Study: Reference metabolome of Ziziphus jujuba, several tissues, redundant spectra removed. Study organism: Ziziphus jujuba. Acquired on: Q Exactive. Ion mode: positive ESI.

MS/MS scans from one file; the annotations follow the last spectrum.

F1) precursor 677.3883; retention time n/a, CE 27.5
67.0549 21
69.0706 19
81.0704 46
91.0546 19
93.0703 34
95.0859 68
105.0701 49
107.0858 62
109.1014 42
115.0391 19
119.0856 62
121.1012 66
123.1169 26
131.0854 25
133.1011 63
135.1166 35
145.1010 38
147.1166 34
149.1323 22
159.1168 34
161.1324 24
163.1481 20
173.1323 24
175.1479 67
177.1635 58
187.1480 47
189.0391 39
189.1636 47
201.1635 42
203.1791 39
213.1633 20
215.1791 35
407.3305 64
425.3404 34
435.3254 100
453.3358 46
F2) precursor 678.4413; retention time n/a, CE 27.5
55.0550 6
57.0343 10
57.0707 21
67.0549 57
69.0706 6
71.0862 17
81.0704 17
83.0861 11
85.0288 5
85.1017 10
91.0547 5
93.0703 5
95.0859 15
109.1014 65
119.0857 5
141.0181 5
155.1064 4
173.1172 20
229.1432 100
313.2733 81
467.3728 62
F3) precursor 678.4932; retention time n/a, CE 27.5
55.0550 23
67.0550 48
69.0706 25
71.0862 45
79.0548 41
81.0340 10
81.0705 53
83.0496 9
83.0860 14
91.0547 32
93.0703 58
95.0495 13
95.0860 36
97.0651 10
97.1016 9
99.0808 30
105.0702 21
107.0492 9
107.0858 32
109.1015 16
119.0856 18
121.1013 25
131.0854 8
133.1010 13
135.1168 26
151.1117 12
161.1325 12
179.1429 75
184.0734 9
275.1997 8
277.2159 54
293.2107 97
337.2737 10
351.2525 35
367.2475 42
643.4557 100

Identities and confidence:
F1 (677.3883): Composition C37H57O11+; not identified further.
Peaks: 67.0549 C5H7+; 69.0706 C5H9+; 81.0704 C6H9+; 91.0546 C7H7+; 93.0703 C7H9+; 95.0859 C7H11+; 105.0701 C8H9+; 107.0858 C8H11+; 109.1014 C8H13+; 115.0391 C5H7O3+; 119.0856 C9H11+; 121.1012 C9H13+; 123.1169 C9H15+; 131.0854 C10H11+; 133.1011 C10H13+; 135.1166 C10H15+; 145.1010 C11H13+; 147.1166 C11H15+; 149.1323 C11H17+; 159.1168 C12H15+; 161.1324 C12H17+; 163.1481 C12H19+; 173.1323 C13H17+; 175.1479 C13H19+; 177.1635 C13H21+; 187.1480 C14H19+; 189.0391 C7H9O6+; 189.1636 C14H21+; 201.1635 C15H21+; 203.1791 C15H23+; 213.1633 C16H21+; 215.1791 C16H23+; 407.3305 C29H43O+; 435.3254 C30H43O2+; 453.3358 C30H45O3+
F2 (678.4413): Ion C34H64NO12+, likely [M+NH4]+ of C34H60O12; structure open.
Peaks: 55.0550 C4H7+; 57.0343 C3H5O+; 57.0707 C4H9+; 67.0549 C5H7+; 69.0706 C5H9+; 71.0862 C5H11+; 81.0704 C6H9+; 83.0861 C6H11+; 85.0288 C4H5O2+; 85.1017 C6H13+; 91.0547 C7H7+; 93.0703 C7H9+; 95.0859 C7H11+; 109.1014 C8H13+; 119.0857 C9H11+; 141.0181 C6H5O4+; 155.1064 C9H15O2+; 173.1172 C9H17O3+; 229.1432 C12H21O4+; 313.2733 C19H37O3+; 467.3728 C28H51O5+
F3 (678.4932): Ion C39H68NO8+, likely [M+NH4]+ of C39H64O8; structure open.
Peaks: 55.0550 C4H7+; 67.0550 C5H7+; 69.0706 C5H9+; 71.0862 C5H11+; 79.0548 C6H7+; 81.0340 C5H5O+; 81.0705 C6H9+; 83.0496 C5H7O+; 83.0860 C6H11+; 91.0547 C7H7+; 93.0703 C7H9+; 95.0495 C6H7O+; 95.0860 C7H11+; 97.0651 C6H9O+; 97.1016 C7H13+; 99.0808 C6H11O+; 105.0702 C8H9+; 107.0492 C7H7O+; 107.0858 C8H11+; 109.1015 C8H13+; 119.0856 C9H11+; 121.1013 C9H13+; 131.0854 C10H11+; 133.1010 C10H13+; 135.1168 C10H15+; 151.1117 C10H15O+; 161.1325 C12H17+; 179.1429 C12H19O+; 277.2159 C18H29O2+; 293.2107 C18H29O3+; 337.2737 C21H37O3+; 351.2525 C21H35O4+; 367.2475 C21H35O5+; 643.4557 C39H63O7+
